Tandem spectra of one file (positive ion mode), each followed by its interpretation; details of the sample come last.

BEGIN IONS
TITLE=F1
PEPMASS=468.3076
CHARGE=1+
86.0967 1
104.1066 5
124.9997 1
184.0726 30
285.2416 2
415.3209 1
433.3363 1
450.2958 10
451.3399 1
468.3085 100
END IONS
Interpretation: Lipid: LPC 14:0 (C22H46NO7P, [M+H]+). Retention 1.0 min.
Fragment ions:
- 468.3085 C22H47NO7P+ precursor
- 450.2958 C22H45NO6P+ loss of H2O
- 285.2416 C17H33O3+
- 184.0726 C5H15NO4P+
- 124.9997 C2H6O4P+
- 104.1066 C5H14NO+

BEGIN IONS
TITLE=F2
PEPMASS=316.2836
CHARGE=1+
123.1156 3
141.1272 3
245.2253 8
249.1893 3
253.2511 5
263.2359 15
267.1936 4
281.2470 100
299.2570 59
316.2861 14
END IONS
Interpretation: C18H38NO3+; most likely C18H34O3 as [M+NH4]+. No structure assigned. Class: Fatty Acyls. Confidence 0.98. Retention 1.0 min.
Structure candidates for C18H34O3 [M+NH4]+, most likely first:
- 10-Oxooctadecanoic acid, CCCCCCCCC(=O)CCCCCCCCC(=O)O (0.19)
- FA 18:1+1O, CCCCCCCCC1OC1CCCCCCCC(=O)O (0.13)
- 9-Oxooctadecanoic acid, CCCCCCCCCC(=O)CCCCCCCC(=O)O (0.10)
- 8-oxo-octadecanoic acid, CCCCCCCCCCC(=O)CCCCCCC(=O)O (0.03)
- 12-Oxooctadecanoic acid, CCCCCCC(=O)CCCCCCCCCCC(=O)O (0.03)
- something else (0.52)
Fragment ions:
- 316.2861 C18H38NO3+ precursor
- 299.2570 C18H35O3+ loss of NH3
- 281.2470 C18H33O2+ loss of H2O + NH3
- 263.2359 C18H31O+ loss of 2 H2O + NH3
- 253.2511 C17H33O+ loss of CH5NO2
- 245.2253 C18H29+ loss of H9NO3

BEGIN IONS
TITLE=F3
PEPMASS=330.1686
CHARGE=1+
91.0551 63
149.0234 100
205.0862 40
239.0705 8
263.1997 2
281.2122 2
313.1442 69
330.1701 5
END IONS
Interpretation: [M+NH4]+ of C19H20O4: Benzyl butyl phthalate, CCCCOC(=O)c1ccccc1C(=O)OCc1ccccc1, or an isomer much like it. Class: Benzene and substituted derivatives. Confidence 0.99. Retention 1.1 min.
Structure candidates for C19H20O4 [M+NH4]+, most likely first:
- Benzyl butyl phthalate, CCCCOC(=O)c1ccccc1C(=O)OCc1ccccc1 (0.99)
- something else (0.01)
Fragment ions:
- 330.1701 C19H24NO4+ precursor
- 313.1442 C19H21O4+ loss of NH3
- 205.0862 C12H13O3+
- 149.0234 C8H5O3+
- 91.0551 C7H7+

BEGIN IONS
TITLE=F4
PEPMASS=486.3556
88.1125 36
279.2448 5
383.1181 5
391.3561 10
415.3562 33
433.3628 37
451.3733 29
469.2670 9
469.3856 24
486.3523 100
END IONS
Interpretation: Unknown. Retention 1.1 min.

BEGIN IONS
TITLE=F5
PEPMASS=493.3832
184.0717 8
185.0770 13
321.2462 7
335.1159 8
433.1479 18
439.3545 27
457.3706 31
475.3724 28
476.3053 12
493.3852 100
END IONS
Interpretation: No confident match or formula. Retention 1.1 min.

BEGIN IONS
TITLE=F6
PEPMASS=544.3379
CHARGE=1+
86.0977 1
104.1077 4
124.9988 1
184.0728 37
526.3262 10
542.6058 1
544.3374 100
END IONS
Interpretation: Level 3: LPC 20:4 | C28H50NO7P | [M+H]+. The chain is known only by its carbons and double bonds. Retention 1.2 min.
Fragment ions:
- 544.3374 C28H51NO7P+ precursor
- 526.3262 C28H49NO6P+ loss of H2O
- 184.0728 C5H15NO4P+
- 104.1077 C5H14NO+

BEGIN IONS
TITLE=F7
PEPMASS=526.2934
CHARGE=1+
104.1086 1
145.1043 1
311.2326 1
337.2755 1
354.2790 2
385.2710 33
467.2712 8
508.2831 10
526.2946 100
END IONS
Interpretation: Lipid: LPE 22:6 (C27H44NO7P, [M+H]+). Double-bond position and branching are not determined. Retention 1.3 min.
Fragment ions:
- 526.2946 C27H45NO7P+ precursor
- 508.2831 C27H43NO6P+ loss of H2O
- 354.2790 C24H36NO+

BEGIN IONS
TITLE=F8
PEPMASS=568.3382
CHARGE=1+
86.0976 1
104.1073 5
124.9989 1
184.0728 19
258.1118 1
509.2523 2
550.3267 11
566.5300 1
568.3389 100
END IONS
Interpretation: Level 3: LPC 22:6 | C30H50NO7P | [M+H]+. The chain is known only by its carbons and double bonds. Retention 1.3 min.
Fragment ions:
- 568.3389 C30H51NO7P+ precursor
- 550.3267 C30H49NO6P+ loss of H2O
- 184.0728 C5H15NO4P+
- 104.1073 C5H14NO+

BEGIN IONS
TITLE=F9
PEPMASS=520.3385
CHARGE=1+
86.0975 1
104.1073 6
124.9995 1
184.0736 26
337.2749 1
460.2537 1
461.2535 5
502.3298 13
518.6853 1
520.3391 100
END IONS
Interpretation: Level 3: LPC 18:2 | C26H50NO7P | [M+H]+. Retention 1.5 min.
Fragment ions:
- 520.3391 C26H51NO7P+ precursor
- 502.3298 C26H49NO6P+ loss of H2O
- 184.0736 C5H15NO4P+
- 104.1073 C5H14NO+

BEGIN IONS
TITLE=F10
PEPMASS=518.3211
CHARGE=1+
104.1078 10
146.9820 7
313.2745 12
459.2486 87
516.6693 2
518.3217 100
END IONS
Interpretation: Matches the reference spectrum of LPC 16:0: C24H50NO7P, ion [M+Na]+. Compound class: lysophosphatidylcholine. Retention 1.6 min.
Fragment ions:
- 518.3217 C24H50NNaO7P+ precursor
- 459.2486 C21H41NaO7P+ loss of C3H9N
- 313.2745 C19H37O3+
- 146.9820 C2H5NaO4P+
- 104.1078 C5H14NO+

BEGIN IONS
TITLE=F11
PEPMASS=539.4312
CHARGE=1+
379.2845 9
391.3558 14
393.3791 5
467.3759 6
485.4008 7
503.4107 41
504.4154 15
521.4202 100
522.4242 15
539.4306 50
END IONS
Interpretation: C32H59O6+; most likely C32H58O6 as [M+H]+. No structure assigned. Confidence 0.71. Retention 1.6 min.
Structure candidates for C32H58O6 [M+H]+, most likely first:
- 13,20-dioxodotriacontanedioic acid, O=C(O)CCCCCCCCCCCC(=O)CCCCCCC(=O)CCCCCCCCCCCC(=O)O (0.11)
- something else (0.89)
Fragment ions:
- 539.4306 C32H59O6+ precursor
- 521.4202 C32H57O5+ loss of H2O
- 503.4107 C32H55O4+ loss of 2 H2O
- 485.4008 C32H53O3+ loss of 3 H2O
- 467.3759 C28H51O5+ loss of C4H8O
- 391.3558 C26H47O2+
- 379.2845 C23H39O4+

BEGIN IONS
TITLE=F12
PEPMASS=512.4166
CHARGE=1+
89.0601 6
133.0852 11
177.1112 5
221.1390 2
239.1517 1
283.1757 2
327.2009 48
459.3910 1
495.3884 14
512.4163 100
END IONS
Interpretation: C26H58NO8+; most likely C26H54O8 as [M+NH4]+. No structure assigned. Class: Organooxygen compounds. Confidence 0.97. Retention 1.6 min.
Structure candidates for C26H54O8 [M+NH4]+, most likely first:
- Dodecylheptaglycol, CCCCCCCCCCCCOCCOCCOCCOCCOCCOCCOCCO (0.18)
- CCCCCCCCCCC(C)OCCOCCOCCOCCOCCOCCOCCO (in silico) (0.07)
- CCCCCCCC(CCCC)OCCOCCOCCOCCOCCOCCOCCO (0.06)
- something else (0.69)
Fragment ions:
- 512.4163 C26H58NO8+ precursor
- 495.3884 C26H55O8+ loss of NH3
- 327.2009 C14H31O8+
- 177.1112 C8H17O4+
- 133.0852 C6H13O3+
- 89.0601 C4H9O2+

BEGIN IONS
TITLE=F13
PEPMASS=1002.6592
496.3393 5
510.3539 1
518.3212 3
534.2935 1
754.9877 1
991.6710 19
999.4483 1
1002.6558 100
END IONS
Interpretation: No confident match or formula. Retention 1.7 min.

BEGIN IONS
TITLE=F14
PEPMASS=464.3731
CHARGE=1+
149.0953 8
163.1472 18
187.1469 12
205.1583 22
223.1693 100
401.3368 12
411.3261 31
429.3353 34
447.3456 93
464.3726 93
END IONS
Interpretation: Best ion formula, uncertain: C28H50NO4+. Confidence 0.81. Retention 1.7 min.
Fragment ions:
- 464.3726 C28H50NO4+ precursor
- 447.3456 C28H47O4+ loss of NH3
- 429.3353 C28H45O3+ loss of H2O + NH3
- 411.3261 C28H43O2+ loss of 2 H2O + NH3
- 223.1693 C14H23O2+
- 205.1583 C14H21O+
- 187.1469 C14H19+
- 163.1472 C12H19+
- 149.0953 C10H13O+

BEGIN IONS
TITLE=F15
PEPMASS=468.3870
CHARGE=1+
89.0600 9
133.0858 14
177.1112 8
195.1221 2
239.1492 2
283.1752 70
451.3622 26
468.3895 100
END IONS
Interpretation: C24H54NO7+; most likely C24H50O7 as [M+NH4]+. No structure assigned. Class: Organooxygen compounds. Confidence 0.98. Retention 1.7 min.
Structure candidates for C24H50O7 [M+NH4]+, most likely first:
- Hexaethylene glycol monododecyl ether, CCCCCCCCCCCCOCCOCCOCCOCCOCCOCCO (0.45)
- CCCCCCCCCCC(C)OCCOCCOCCOCCOCCOCCO (in silico) (0.04)
- CCCCCCCC(CCCC)OCCOCCOCCOCCOCCOCCO (0.03)
- something else (0.48)
Fragment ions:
- 468.3895 C24H54NO7+ precursor
- 451.3622 C24H51O7+ loss of NH3
- 283.1752 C12H27O7+

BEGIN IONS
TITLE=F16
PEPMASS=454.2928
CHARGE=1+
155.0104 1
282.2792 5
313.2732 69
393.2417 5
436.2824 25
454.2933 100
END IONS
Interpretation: Lipid: LPE 16:0 (C21H44NO7P, [M+H]+). Branching and the place of the chain on the backbone are not determined. Retention 1.7 min.
Fragment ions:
- 454.2933 C21H45NO7P+ precursor
- 436.2824 C21H43NO6P+ loss of H2O
- 393.2417 C19H38O6P+ loss of C2H7NO
- 313.2732 C19H37O3+
- 282.2792 C18H36NO+

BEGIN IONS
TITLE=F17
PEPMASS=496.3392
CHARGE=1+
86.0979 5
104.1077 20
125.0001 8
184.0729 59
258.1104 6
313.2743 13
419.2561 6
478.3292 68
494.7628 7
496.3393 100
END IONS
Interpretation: LPC 16:0, C24H50NO7P, [M+H]+; lysophosphatidylcholine by its class-specific fragments. Retention 1.7 min.
Fragment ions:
- 496.3393 C24H51NO7P+ precursor
- 478.3292 C24H49NO6P+ loss of H2O
- 419.2561 C21H40O6P+ loss of C3H11NO
- 313.2743 C19H37O3+
- 258.1104 C8H21NO6P+
- 184.0729 C5H15NO4P+
- 125.0001 C2H6O4P+
- 104.1077 C5H14NO+

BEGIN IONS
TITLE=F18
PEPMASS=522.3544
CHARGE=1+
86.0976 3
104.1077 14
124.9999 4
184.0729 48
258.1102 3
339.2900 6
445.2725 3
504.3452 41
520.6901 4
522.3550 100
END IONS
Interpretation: Fragments are those of a lysophosphatidylcholine. Mass fits LPC 18:1, C26H52NO7P, as [M+H]+. Retention 1.8 min.
Fragment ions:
- 522.3550 C26H53NO7P+ precursor
- 504.3452 C26H51NO6P+ loss of H2O
- 445.2725 C23H42O6P+ loss of C3H11NO
- 339.2900 C21H39O3+
- 258.1102 C8H21NO6P+
- 184.0729 C5H15NO4P+
- 124.9999 C2H6O4P+
- 104.1077 C5H14NO+

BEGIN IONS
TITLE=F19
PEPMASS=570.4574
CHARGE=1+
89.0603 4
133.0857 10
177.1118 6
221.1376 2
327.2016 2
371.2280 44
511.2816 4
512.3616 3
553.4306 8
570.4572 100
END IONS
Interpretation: C29H64NO9+; most likely C29H60O9 as [M+NH4]+. No structure assigned. Class: Organooxygen compounds. Confidence 0.96. Retention 1.9 min.
Structure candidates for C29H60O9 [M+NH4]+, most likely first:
- CCCCCCCCCCCC(C)OCCOCCOCCOCCOCCOCCOCCOCCO (0.23)
- CCCCCCCCCCCCCOCCOCCOCCOCCOCCOCCOCCOCCO (0.06)
- CCCCCCC(CCCCCC)OCCOCCOCCOCCOCCOCCOCCOCCO (in silico) (0.03)
- something else (0.68)
Fragment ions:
- 570.4572 C29H64NO9+ precursor
- 553.4306 C29H61O9+ loss of NH3
- 371.2280 C16H35O9+
- 177.1118 C8H17O4+
- 133.0857 C6H13O3+
- 89.0603 C4H9O2+

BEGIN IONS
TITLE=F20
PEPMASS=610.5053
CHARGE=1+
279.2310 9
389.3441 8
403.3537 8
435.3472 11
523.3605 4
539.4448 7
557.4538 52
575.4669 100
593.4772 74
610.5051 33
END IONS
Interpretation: C36H68NO6+; most likely C36H64O6 as [M+NH4]+. No structure assigned. Confidence 0.97. Retention 1.9 min.
Fragment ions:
- 610.5051 C36H68NO6+ precursor
- 593.4772 C36H65O6+ loss of NH3
- 575.4669 C36H63O5+ loss of H2O + NH3
- 557.4538 C36H61O4+ loss of 2 H2O + NH3
- 539.4448 C36H59O3+ loss of H9NO3
- 435.3472 C27H47O4+
- 279.2310 C18H31O2+

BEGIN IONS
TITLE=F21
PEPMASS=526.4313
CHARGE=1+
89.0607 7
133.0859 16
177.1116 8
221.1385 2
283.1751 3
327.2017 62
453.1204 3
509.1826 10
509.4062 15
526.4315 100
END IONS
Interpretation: C27H60NO8+; most likely C27H56O8 as [M+NH4]+. No structure assigned. Class: Organooxygen compounds. Confidence 0.92. Retention 2.0 min.
Fragment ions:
- 526.4315 C27H60NO8+ precursor
- 509.4062 C27H57O8+ loss of NH3
- 327.2017 C14H31O8+
- 283.1751 C12H27O7+

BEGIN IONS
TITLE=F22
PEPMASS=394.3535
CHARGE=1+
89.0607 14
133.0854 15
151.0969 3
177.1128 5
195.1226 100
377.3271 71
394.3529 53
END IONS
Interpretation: C21H48NO5+; most likely C21H44O5 as [M+NH4]+. No structure assigned. Class: Organooxygen compounds. Confidence 0.95. Retention 2.1 min.
Structure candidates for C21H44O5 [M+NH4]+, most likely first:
- 2-[2-[2-(2-tridecoxyethoxy)ethoxy]ethoxy]ethanol, CCCCCCCCCCCCCOCCOCCOCCOCCO (0.26)
- 2-[2-[2-[2-(11-methyldodecoxy)ethoxy]ethoxy]ethoxy]ethanol, CC(C)CCCCCCCCCCOCCOCCOCCOCCO (0.03)
- something else (0.71)
Fragment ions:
- 394.3529 C21H48NO5+ precursor
- 377.3271 C21H45O5+ loss of NH3
- 195.1226 C8H19O5+

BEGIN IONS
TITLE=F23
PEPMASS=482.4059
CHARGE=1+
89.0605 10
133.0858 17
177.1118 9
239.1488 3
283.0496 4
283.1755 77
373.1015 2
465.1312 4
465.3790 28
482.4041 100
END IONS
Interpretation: C25H56NO7+; most likely C25H52O7 as [M+NH4]+. No structure assigned. Class: Organooxygen compounds. Confidence 0.93. Retention 2.1 min.
Structure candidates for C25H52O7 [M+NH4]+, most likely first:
- CCCCCCCCCCCCCOCCOCCOCCOCCOCCOCCO (0.22)
- CCCCCCCCCCCC(C)OCCOCCOCCOCCOCCOCCO (in silico) (0.10)
- something else (0.68)
Fragment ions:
- 482.4041 C25H56NO7+ precursor
- 465.3790 C25H53O7+ loss of NH3
- 283.1755 C12H27O7+

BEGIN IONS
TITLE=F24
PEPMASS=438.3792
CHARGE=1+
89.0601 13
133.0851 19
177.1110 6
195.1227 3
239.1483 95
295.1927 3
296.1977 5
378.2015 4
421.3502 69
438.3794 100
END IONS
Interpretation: C23H52NO6+; most likely C23H48O6 as [M+NH4]+. No structure assigned. Class: Organooxygen compounds. Confidence 0.98. Retention 2.2 min.
Structure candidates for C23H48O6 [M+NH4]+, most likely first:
- 2-[2-[2-[2-(2-tridecoxyethoxy)ethoxy]ethoxy]ethoxy]ethanol, CCCCCCCCCCCCCOCCOCCOCCOCCOCCO (0.20)
- CCCCCCCCCCCC(C)OCCOCCOCCOCCOCCO (in silico) (0.08)
- CC(C)CC(C)CCCC(C)CCOCCOCCOCCOCCOCCO (0.03)
- something else (0.69)
Fragment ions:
- 438.3794 C23H52NO6+ precursor
- 421.3502 C23H49O6+ loss of NH3
- 239.1483 C10H23O6+

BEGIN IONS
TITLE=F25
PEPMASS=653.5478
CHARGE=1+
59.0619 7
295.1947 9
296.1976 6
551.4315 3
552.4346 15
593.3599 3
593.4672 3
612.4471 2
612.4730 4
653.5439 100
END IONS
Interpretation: The ion is C38H73N2O6+. Another ion of the same compound would help confirm this. Confidence 0.91. Retention 2.3 min.
Fragment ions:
- 653.5439 C38H73N2O6+ precursor
- 593.4672 C35H63NO6+•
- 552.4346 C33H60O6+•
- 551.4315 C33H59O6+
- 296.1976 C17H28O4+•
- 295.1947 C20H25NO+•

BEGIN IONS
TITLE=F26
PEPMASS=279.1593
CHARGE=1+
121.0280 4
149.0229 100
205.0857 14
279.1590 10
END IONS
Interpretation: C16H23O4+; most likely C16H22O4 as [M+H]+. No structure assigned. Class: Benzene and substituted derivatives. Confidence 0.91. Retention 2.4 min.
Structure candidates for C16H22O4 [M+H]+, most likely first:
- Dibutyl phthalate, CCCCOC(=O)c1ccccc1C(=O)OCCCC (0.38)
- Diisobutyl phthalate, CC(C)COC(=O)c1ccccc1C(=O)OCC(C)C (0.06)
- Octyl hydrogen phthalate, CCCCCCCCOC(=O)c1ccccc1C(=O)O (0.06)
- Butyl isobutyl phthalate, CCCCOC(=O)c1ccccc1C(=O)OCC(C)C (0.04)
- something else (0.46)
Fragment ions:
- 279.1590 C16H23O4+ precursor
- 205.0857 C12H13O3+ loss of C4H10O
- 149.0229 C8H5O3+
- 121.0280 C7H5O2+

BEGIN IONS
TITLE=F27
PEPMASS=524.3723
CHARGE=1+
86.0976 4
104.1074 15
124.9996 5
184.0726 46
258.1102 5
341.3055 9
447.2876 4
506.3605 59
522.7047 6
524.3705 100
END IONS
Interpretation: Level 3: LPC 18:0 | C26H54NO7P | [M+H]+. The spectrum gives chain length, not branching or attachment site. Retention 2.4 min.
Fragment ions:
- 524.3705 C26H55NO7P+ precursor
- 506.3605 C26H53NO6P+ loss of H2O
- 447.2876 C23H44O6P+ loss of C3H11NO
- 341.3055 C21H41O3+
- 258.1102 C8H21NO6P+
- 184.0726 C5H15NO4P+
- 124.9996 C2H6O4P+
- 104.1074 C5H14NO+

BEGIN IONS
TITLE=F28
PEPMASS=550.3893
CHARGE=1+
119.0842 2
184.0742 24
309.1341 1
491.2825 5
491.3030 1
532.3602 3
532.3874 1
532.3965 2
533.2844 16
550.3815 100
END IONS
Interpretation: Lipid: LPC 20:1 (C28H56NO7P, [M+H]+). Retention 2.4 min.
Fragment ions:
- 550.3815 C28H57NO7P+ precursor
- 184.0742 C5H15NO4P+

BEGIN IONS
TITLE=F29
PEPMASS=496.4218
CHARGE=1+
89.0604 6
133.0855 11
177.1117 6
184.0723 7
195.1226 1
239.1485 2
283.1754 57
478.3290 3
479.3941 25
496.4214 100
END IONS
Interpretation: C26H58NO7+; most likely C26H54O7 as [M+NH4]+. No structure assigned. Class: Organooxygen compounds. Confidence 0.97. Retention 2.5 min.
Structure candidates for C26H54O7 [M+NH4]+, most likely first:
- 3,6,9,12,15,18-Hexaoxadotriacontan-1-ol, CCCCCCCCCCCCCCOCCOCCOCCOCCOCCOCCO (0.48)
- CCCCCCCCCCCCC(C)OCCOCCOCCOCCOCCOCCO (in silico) (0.05)
- something else (0.47)
Fragment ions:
- 496.4214 C26H58NO7+ precursor
- 479.3941 C26H55O7+ loss of NH3
- 283.1754 C12H27O7+

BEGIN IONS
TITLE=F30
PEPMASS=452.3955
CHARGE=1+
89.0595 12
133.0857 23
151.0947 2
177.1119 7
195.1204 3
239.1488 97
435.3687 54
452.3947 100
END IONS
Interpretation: C24H54NO6+; most likely C24H50O6 as [M+NH4]+. No structure assigned. Class: Organooxygen compounds. Confidence 0.98. Retention 2.6 min.
Structure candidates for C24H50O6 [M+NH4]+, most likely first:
- CCCCCCCCCCCCCCOCCOCCOCCOCCOCCO (0.43)
- CCCCCCCCCCCCC(C)OCCOCCOCCOCCOCCO (in silico) (0.05)
- something else (0.52)
Fragment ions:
- 452.3947 C24H54NO6+ precursor
- 435.3687 C24H51O6+ loss of NH3
- 239.1488 C10H23O6+

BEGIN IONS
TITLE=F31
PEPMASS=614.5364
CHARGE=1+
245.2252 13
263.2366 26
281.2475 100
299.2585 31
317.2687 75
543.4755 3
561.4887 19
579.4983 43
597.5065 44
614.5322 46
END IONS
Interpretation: C36H72NO6+; most likely C36H68O6 as [M+NH4]+. No structure assigned. Confidence 0.91. Retention 2.8 min.
Fragment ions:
- 614.5322 C36H72NO6+ precursor
- 597.5065 C36H69O6+ loss of NH3
- 579.4983 C36H67O5+ loss of H2O + NH3
- 561.4887 C36H65O4+ loss of 2 H2O + NH3
- 317.2687 C18H37O4+
- 299.2585 C18H35O3+
- 281.2475 C18H33O2+
- 263.2366 C18H31O+
- 245.2252 C18H29+

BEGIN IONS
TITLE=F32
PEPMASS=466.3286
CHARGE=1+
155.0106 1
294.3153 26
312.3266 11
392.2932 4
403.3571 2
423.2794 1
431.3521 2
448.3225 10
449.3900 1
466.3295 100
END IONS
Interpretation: C23H49NO6P+; most likely C23H48NO6P as [M+H]+. No structure assigned. Class: Glycerophospholipids. Confidence 0.98. Retention 2.9 min.
Fragment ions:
- 466.3295 C23H49NO6P+ precursor
- 392.2932 C20H43NO4P+ loss of C3H6O2
- 312.3266 C20H42NO+
- 294.3153 C20H40N+
- 155.0106 C3H8O5P+

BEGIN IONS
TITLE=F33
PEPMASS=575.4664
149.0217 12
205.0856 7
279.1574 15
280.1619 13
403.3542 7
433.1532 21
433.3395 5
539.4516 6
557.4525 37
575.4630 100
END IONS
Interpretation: No confident match or formula. Retention 2.9 min.

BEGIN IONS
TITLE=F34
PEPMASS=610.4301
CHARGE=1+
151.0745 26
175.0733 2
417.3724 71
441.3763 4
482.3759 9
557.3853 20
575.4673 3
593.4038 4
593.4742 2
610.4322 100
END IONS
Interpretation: C34H60NO8+; most likely C34H56O8 as [M+NH4]+. No structure assigned. Class: Prenol lipids. Confidence 1.00. Retention 3.0 min.
Structure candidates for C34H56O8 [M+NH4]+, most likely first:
- Cc1c(OC2OC(C(=O)O)C(O)C(O)C2O)cc2c(c1C)OC(C)(CCCC(C)CCCC(C)CCCC(C)C)CC2 (in silico) (0.19)
- something else (0.81)
Fragment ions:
- 610.4322 C34H60NO8+ precursor
- 593.4038 C34H57O8+ loss of NH3
- 557.3853 C34H53O6+ loss of 2 H2O + NH3
- 482.3759 C32H50O3+•
- 417.3724 C28H49O2+
- 151.0745 C9H11O2+

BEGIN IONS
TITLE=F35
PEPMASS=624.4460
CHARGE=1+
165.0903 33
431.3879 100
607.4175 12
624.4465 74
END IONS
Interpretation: C35H62NO8+; most likely C35H58O8 as [M+NH4]+. No structure assigned. Class: Prenol lipids. Confidence 1.00. Retention 3.1 min.
Structure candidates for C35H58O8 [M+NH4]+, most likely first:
- Cc1c(C)c2c(c(C)c1OC1OC(C(=O)O)C(O)C(O)C1O)CCC(C)(CCCC(C)CCCC(C)CCCC(C)C)O2 (in silico) (0.23)
- something else (0.77)
Fragment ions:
- 624.4465 C35H62NO8+ precursor
- 607.4175 C35H59O8+ loss of NH3
- 431.3879 C29H51O2+
- 165.0903 C10H13O2+

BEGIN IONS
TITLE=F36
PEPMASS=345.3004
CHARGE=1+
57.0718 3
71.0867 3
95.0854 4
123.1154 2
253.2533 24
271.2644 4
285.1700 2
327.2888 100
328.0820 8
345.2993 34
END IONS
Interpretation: The ion is C20H41O4+. Class: Glycerolipids. Confidence 1.00. Retention 3.3 min.
Fragment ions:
- 345.2993 C20H41O4+ precursor
- 327.2888 C20H39O3+ loss of H2O
- 271.2644 C17H35O2+ loss of C3H6O2
- 253.2533 C17H33O+ loss of C3H8O3

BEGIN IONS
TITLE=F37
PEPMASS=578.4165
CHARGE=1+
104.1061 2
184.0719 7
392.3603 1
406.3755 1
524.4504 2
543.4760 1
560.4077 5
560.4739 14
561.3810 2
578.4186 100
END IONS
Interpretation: Lipid: LPC 22:1 (C30H60NO7P, [M+H]+). The chain is known only by its carbons and double bonds. Retention 3.5 min.
Fragment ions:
- 578.4186 C30H61NO7P+ precursor
- 560.4077 C30H59NO6P+ loss of H2O
- 184.0719 C5H15NO4P+
- 104.1061 C5H14NO+

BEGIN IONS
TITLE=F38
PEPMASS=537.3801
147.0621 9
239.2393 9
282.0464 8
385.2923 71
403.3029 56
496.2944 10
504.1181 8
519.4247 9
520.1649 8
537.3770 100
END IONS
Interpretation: Not annotated. Retention 3.8 min.

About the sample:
Method: positive mode
Run type: pooled QC
Study: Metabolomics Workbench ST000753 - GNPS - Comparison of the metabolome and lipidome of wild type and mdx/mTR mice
